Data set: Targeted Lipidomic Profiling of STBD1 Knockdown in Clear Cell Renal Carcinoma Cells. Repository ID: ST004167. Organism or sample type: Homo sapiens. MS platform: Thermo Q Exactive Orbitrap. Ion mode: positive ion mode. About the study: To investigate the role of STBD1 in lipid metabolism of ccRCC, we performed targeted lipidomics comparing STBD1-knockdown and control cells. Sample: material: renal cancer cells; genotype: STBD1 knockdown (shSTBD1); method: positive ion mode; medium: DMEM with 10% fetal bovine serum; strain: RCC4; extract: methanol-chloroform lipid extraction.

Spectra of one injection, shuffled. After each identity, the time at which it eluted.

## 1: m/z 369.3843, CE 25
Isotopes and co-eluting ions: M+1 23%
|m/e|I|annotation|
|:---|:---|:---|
|82.1083|4||
|100.0763|100|C5H10NO+|
|166.9729|5||
|352.3570|14||
|362.7464|4||
|369.3843|86|C23H49N2O+ precursor|
Call: Ion formula C23H49N2O+; adduct and structure open. (p = 0.92). Observed at 2.6 min.
Structure candidates for C23H48N2O [M+H]+, most likely first: N-[2-[heptadecyl(methyl)amino]ethyl]-N-methylacetamide, CCCCCCCCCCCCCCCCCN(C)CCN(C)C(C)=O (0.12); none of these (0.88)

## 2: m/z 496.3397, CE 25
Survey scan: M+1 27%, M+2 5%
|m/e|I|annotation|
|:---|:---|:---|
|86.0971|6|C5H12N+|
|104.1075|81|C5H14NO+|
|125.0004|1||
|184.0735|100|C5H15NO4P+|
|258.1100|2||
|313.2743|3||
|478.3298|10||
|496.3400|29|C24H51NO7P+ precursor|
Call: [M+H]+ of LPC 16:0, C24H50NO7P (rule-based lipid annotation). Observed at 1.8 min.

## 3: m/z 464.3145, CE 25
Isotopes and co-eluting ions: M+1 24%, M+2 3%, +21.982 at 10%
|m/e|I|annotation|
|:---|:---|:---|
|292.3003|100|C20H38N+|
|310.3107|69||
|390.2768|12||
|446.3039|39|C23H45NO5P+ loss of H2O|
|464.3123|39|C23H47NO6P+ precursor|
Call: [M+H]+ of LPE O-18:2, C23H46NO6P. (p = 0.95). Observed at 2.2 min.

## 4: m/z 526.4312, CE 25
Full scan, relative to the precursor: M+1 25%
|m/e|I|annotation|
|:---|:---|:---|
|85.1021|27|C6H13+|
|89.0604|100||
|133.0862|88||
|177.1120|32||
|184.0737|6||
|271.2622|7||
|327.2013|25||
|344.7356|7||
|509.4051|17||
Call: Likely formula C27H56O8 ([M+NH4]+, ion C27H60NO8+). (p = 0.96). Observed at 1.8 min.
Structure candidates for C27H56O8 [M+NH4]+, most likely first: CCCCCCCCCCCCCOCCOCCOCCOCCOCCOCCOCCO (0.19); CCCCCCCCCCCC(C)OCCOCCOCCOCCOCCOCCOCCO (in silico) (0.10); none of these (0.71)

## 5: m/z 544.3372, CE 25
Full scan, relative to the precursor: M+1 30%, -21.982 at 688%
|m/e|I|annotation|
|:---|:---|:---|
|86.0971|25|C5H12N+|
|104.1075|85|C5H14NO+|
|146.9820|52|C2H5NaO4P+|
|303.0258|2||
|339.2894|20|C19H40NaO3+|
|342.7780|2||
|485.2644|100||
|485.3163|2||
|485.3369|4||
|544.3375|29|C26H52NNaO7P+ precursor|
Call: Lipid LPC 18:1 (C26H52NO7P, [M+Na]+), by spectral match. Observed at 1.8 min.

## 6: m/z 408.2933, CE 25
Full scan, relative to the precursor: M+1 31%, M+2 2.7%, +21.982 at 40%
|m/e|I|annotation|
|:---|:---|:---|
|81.0705|87|C6H9+|
|88.0220|12|C3H6NS+|
|95.0860|44|C7H11+|
|107.0856|20|C8H11+|
|109.1018|43|C8H13+|
|119.0161|14|C4H7O2S+|
|121.1015|35|C9H13+|
|123.1170|28|C9H15+|
|135.1171|18|C10H15+|
|136.0428|100|C4H10NO2S+|
|137.1330|17|C10H17+|
|149.1321|23||
|163.1482|16|C12H19+|
|182.7959|12||
Call: Likely formula C24H41NO2S ([M+H]+, ion C24H42NO2S+). Likely class: Prenol lipids. (p = 0.94). Observed at 2.5 min.
Structure candidates for C24H41NO2S [M+H]+, most likely first: COC(=O)C(N)CSCC=C(C)CCC=C(C)CCC=C(C)CCC=C(C)C (0.37); COC(=O)C(CS)NCC=C(C)CCC=C(C)CCC=C(C)CCC=C(C)C (0.04); COC(=O)C(N)CSC(C=C(C)CCC=C(C)C)CC=C(C)CCC=C(C)C (0.03); none of these (0.56)

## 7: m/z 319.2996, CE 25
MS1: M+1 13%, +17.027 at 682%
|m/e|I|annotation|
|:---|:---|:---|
|81.0704|28|C6H9+|
|95.0861|42|C7H11+|
|109.1014|31|C8H13+|
|123.1170|22|C9H15+|
|137.1325|9|C10H17+|
|151.1483|10|C11H19+|
|207.9907|10||
|276.8098|9||
|281.1276|9||
|301.2913|12|C22H37+ loss of H2O|
|319.3004|100|C22H39O+ precursor|
Call: Ion formula C22H39O+; adduct and structure open. (p = 1.00). Observed at 2.6 min.

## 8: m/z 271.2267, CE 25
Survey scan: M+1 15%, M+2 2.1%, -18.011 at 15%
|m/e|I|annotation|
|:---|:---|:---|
|81.0707|58|C6H9+|
|95.0859|100|C7H11+|
|109.1015|56|C8H13+|
|111.0809|41|C7H11O+|
|112.9162|28||
|114.0917|35||
|165.9531|28||
|175.1482|91|C13H19+ loss of C3H12O3|
|193.1585|34||
Call: Ion formula C16H31O3+; adduct and structure open. (p = 0.99). Observed at 2.9 min.

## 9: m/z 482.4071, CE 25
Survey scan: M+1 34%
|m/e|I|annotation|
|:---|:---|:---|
|85.1020|24|C6H13+|
|89.0604|100||
|133.0861|78||
|150.0851|9||
|177.1123|33||
|234.0523|7||
|283.1758|38|C12H27O7+|
|341.2964|11||
|363.3687|7||
|380.7255|7||
|433.3219|8||
|465.3769|28||
Call: Likely formula C25H52O7 ([M+NH4]+, ion C25H56NO7+). (p = 0.96). Observed at 1.8 min.
Structure candidates for C25H52O7 [M+NH4]+, most likely first: CCCCCCCCCCCCCOCCOCCOCCOCCOCCOCCO (0.30); CC(C)CCCCCCCCCCOCCOCCOCCOCCOCCOCCO (0.12); none of these (0.58)

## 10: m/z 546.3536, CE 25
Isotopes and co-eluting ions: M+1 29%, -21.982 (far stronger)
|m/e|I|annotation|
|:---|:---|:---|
|86.0972|12|C5H12N+|
|93.9894|3||
|104.1075|100|C5H14NO+|
|119.9658|3||
|146.9818|10|C2H5NaO4P+|
|165.8640|4||
|283.2796|4||
|302.2908|3||
|341.3054|7||
|368.2425|4||
|415.2093|4||
|421.9570|4||
|487.2801|85||
|546.3533|23|C26H54NNaO7P+ precursor|
Call: LPC 18:0, C26H54NO7P, [M+Na]+ (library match). Observed at 2.5 min.

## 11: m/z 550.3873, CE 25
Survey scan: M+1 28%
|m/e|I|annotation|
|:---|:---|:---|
|104.1075|86|C5H14NO+|
|125.1510|5||
|184.0734|100|C5H15NO4P+|
|398.1499|6||
|399.9361|5||
|532.3796|8|C28H55NO6P+ loss of H2O|
|550.3862|28|C28H57NO7P+ precursor|
Call: lysophosphatidylcholine; LPC 20:1; C28H56NO7P; [M+H]+. Observed at 2.5 min.

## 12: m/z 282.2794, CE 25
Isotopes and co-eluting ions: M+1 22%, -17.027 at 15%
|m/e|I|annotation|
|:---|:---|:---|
|83.0863|22|C6H11+|
|90.9775|12||
|247.2428|26|C18H31+ loss of H2O + NH3|
|265.2527|18||
|282.2795|100|C18H36NO+ precursor|
Call: Ion formula C18H36NO+; adduct and structure open. (p = 1.00). Observed at 2.7 min.

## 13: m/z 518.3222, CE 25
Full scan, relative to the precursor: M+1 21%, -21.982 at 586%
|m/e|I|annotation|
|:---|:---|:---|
|86.0972|10|C5H12N+|
|102.0240|2||
|104.1076|100|C5H14NO+|
|146.9819|13|C2H5NaO4P+|
|262.9276|2||
|313.2741|5||
|334.0146|2||
|459.2488|87||
|459.2970|1||
|518.3219|25|C24H50NNaO7P+ precursor|
Call: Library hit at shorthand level: LPC 16:0 | C24H50NO7P | [M+Na]+. Observed at 1.9 min.

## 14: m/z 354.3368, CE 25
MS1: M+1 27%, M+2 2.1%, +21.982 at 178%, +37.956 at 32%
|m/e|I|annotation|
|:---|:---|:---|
|81.0705|45|C6H9+|
|83.0862|73|C6H11+|
|95.0862|36|C7H11+|
|97.1018|100|C7H13+|
|109.1016|37|C8H13+|
|111.1176|82|C8H15+|
|123.1169|26|C9H15+|
|125.1324|25|C9H17+|
|137.1326|21|C10H17+|
|301.2883|28||
|319.3004|75|C22H39O+ loss of H2O + NH3|
|330.9198|32||
|336.3244|36||
|354.3368|36|C22H44NO2+ precursor|
Call: Ion formula C22H44NO2+; adduct and structure open. (p = 0.98). Observed at 2.6 min.

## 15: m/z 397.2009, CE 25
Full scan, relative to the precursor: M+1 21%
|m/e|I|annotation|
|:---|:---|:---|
|119.0859|100|C9H11+|
|133.0652|6|C9H9O+|
|135.0808|4|C9H11O+|
|197.8343|2||
|208.0566|2||
|397.1989|4|C24H29O5+ precursor|
Call: Ion formula C24H29O5+; adduct and structure open. (p = 0.96). Observed at 1.8 min.

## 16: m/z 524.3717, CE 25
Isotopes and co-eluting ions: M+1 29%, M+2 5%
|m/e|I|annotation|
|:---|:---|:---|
|86.0972|6|C5H12N+|
|104.1075|81|C5H14NO+|
|125.0003|1||
|184.0736|100|C5H15NO4P+|
|258.1106|2||
|341.3060|2||
|506.3616|10|C26H53NO6P+ loss of H2O|
|524.3717|30|C26H55NO7P+ precursor|
Call: lysophosphatidylcholine; LPC 18:0; C26H54NO7P; [M+H]+. Observed at 2.6 min.

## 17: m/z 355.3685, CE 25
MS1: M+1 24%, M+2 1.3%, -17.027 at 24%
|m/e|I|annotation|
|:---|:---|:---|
|83.0860|1||
|86.0607|100|C4H8NO+|
|270.3162|2||
|296.3320|2||
|338.3417|28||
|355.3686|84|C22H47N2O+ precursor|
Call: Likely formula C22H46N2O ([M+H]+, ion C22H47N2O+). (p = 0.75). Observed at 2.5 min.
Structure candidates for C22H46N2O [M+H]+, most likely first: CCCCCCCCCCCCCCCCCCNCCCC(N)=O (in silico) (0.19); 4-amino-N-octadecylbutanamide, CCCCCCCCCCCCCCCCCCNC(=O)CCCN (0.13); none of these (0.68)

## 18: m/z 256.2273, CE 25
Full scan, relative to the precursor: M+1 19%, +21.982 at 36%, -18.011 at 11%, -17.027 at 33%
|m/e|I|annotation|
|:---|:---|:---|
|81.0709|40|C6H9+|
|83.0862|72|C6H11+|
|95.0856|60|C7H11+|
|97.1019|100|C7H13+|
|109.1014|59|C8H13+|
|186.1493|39|C10H20NO2+ loss of C5H10|
|203.1803|50|C15H23+ loss of 2 H2O + NH3|
|215.8418|35||
|221.1905|59|C15H25O+ loss of H2O + NH3|
Call: Ion formula C15H30NO2+; adduct and structure open. (p = 1.00). Observed at 2.8 min.

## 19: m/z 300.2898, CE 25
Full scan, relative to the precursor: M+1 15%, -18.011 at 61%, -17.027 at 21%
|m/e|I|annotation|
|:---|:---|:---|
|145.9915|27||
|262.1552|28||
|283.2641|57|C18H35O2+ loss of NH3|
|300.2913|100|C18H38NO2+ precursor|
Call: Ion formula C18H38NO2+; adduct and structure open. (p = 0.99). Observed at 2.4 min.

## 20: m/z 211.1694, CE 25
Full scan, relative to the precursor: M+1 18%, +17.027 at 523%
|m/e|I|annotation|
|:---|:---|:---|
|81.0706|49|C6H9+|
|83.0863|56|C6H11+|
|93.0707|20|C7H9+|
|95.0862|100|C7H11+|
|97.0656|25|C6H9O+|
|97.1018|35|C7H13+|
|109.1017|77|C8H13+|
|119.0859|29||
|133.1016|50|C10H13+ loss of C3H10O2|
|147.1169|29|C11H15+ loss of C2H8O2|
|149.1326|17|C11H17+ loss of C2H6O2|
|175.1483|92|C13H19+ loss of 2 H2O|
|193.1589|41|C13H21O+ loss of H2O|
|211.1692|24|C13H23O2+ precursor|
Call: Ion formula C13H23O2+; adduct and structure open. (p = 1.00). Observed at 2.8 min.

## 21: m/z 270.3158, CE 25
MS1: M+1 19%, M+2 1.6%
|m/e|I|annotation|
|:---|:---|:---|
|85.1019|10|C6H13+|
|252.2041|1||
|270.3156|100|C18H40N+ precursor|
Call: Ion formula C18H40N+; adduct and structure open. (p = 1.00). Observed at 2.8 min.
Structure candidates for C18H39N [M+H]+, most likely first: Octadecylamine, CCCCCCCCCCCCCCCCCCN (0.14); N,N-dimethylhexadecan-1-amine, CCCCCCCCCCCCCCCCN(C)C (0.08); none of these (0.78)

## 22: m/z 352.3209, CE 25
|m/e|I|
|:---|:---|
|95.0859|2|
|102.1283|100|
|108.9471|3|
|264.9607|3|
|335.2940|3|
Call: Ion formula C22H42NO2+; adduct and structure open. (p = 0.99). Observed at 2.4 min.

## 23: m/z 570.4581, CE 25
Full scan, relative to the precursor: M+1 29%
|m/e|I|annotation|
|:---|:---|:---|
|85.1020|29|C6H13+|
|89.0605|100|C4H9O2+|
|99.1170|7|C7H15+|
|104.1074|9||
|113.1325|8|C8H17+|
|117.0912|10|C6H13O2+|
|133.0861|78|C6H13O3+|
|177.1125|32|C8H17O4+|
|221.1393|9|C10H21O5+|
|283.1755|11||
|330.8960|5||
|371.2268|16||
|417.0258|5||
|553.4283|12||
Call: Likely formula C29H60O9 ([M+NH4]+, ion C29H64NO9+). (p = 0.92). Observed at 1.8 min.
Structure candidates for C29H60O9 [M+NH4]+, most likely first: CCCCCCCCCCCC(C)OCCOCCOCCOCCOCCOCCOCCOCCO (0.26); CCCCCCCCCCCCCOCCOCCOCCOCCOCCOCCOCCOCCO (0.14); CCCCCCCCCCC(CC)OCCOCCOCCOCCOCCOCCOCCOCCO (in silico) (0.04); CCCCCCC(CCCCCC)OCCOCCOCCOCCOCCOCCOCCOCCO (in silico) (0.03); none of these (0.53)

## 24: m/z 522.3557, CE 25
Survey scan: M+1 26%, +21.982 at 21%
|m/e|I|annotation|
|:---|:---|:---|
|86.0971|5|C5H12N+|
|104.1075|50|C5H14NO+|
|125.0000|1||
|184.0735|100|C5H15NO4P+|
|258.1104|1||
|339.2881|1||
|504.3448|7||
|522.3558|17|C26H53NO7P+ precursor|
Call: lysophosphatidylcholine; LPC 18:1; C26H52NO7P; [M+H]+. Double-bond position and branching are not determined. Observed at 1.9 min.

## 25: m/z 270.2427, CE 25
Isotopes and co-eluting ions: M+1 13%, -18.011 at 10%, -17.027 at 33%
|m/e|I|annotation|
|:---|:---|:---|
|81.0705|26|C6H9+|
|83.0860|20|C6H11+|
|95.0859|41|C7H11+|
|97.0660|22|C6H9O+|
|109.1018|38|C8H13+|
|133.1010|23|C10H13+|
|137.9684|24||
|175.1484|100|C13H19+ loss of C3H13NO2|
|193.1594|57|C13H21O+ loss of C3H11NO|
|211.1705|21|C13H23O2+ loss of C3H9N|
|216.1827|29||
|228.1963|85|C13H26NO2+ loss of C3H6|
|252.2042|56||
|270.2450|30|C16H32NO2+ precursor|
Call: Ion formula C16H32NO2+; adduct and structure open. (p = 0.99). Observed at 2.9 min.

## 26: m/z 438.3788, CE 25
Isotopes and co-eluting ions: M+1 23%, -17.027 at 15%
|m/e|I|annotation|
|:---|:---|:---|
|85.1018|25|C6H13+|
|89.0605|100||
|103.0986|15||
|133.0861|99||
|149.9043|16||
|177.1113|30||
|195.8155|22||
|239.1499|85|C10H23O6+|
|348.3401|17||
|361.6826|21||
|421.3528|26||
Call: Likely formula C23H48O6 ([M+NH4]+, ion C23H52NO6+). (p = 0.95). Observed at 1.9 min.
Structure candidates for C23H48O6 [M+NH4]+, most likely first: 2-[2-[2-[2-(2-tridecoxyethoxy)ethoxy]ethoxy]ethoxy]ethanol, CCCCCCCCCCCCCOCCOCCOCCOCCOCCO (0.30); none of these (0.70)

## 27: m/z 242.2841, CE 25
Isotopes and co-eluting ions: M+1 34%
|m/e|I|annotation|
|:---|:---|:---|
|83.0862|3|C6H11+|
|85.1019|12|C6H13+|
|89.9783|2||
|95.0863|3||
|123.1166|3||
|189.1625|3||
|224.1704|3||
|242.2843|100|C16H36N+ precursor|
Call: Ion formula C16H36N+; adduct and structure open. (p = 1.00). Observed at 1.9 min.

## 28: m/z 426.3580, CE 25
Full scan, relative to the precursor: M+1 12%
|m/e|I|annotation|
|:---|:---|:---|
|85.0291|97|C4H5O2+|
|144.1021|5|C7H14NO2+|
|283.1913|4|C16H27O4+|
|367.2849|5|C22H39O4+ loss of C3H9N|
|426.3582|100|C25H48NO4+ precursor|
Call: Ion formula C25H48NO4+; adduct and structure open. (p = 1.00). Observed at 1.8 min.
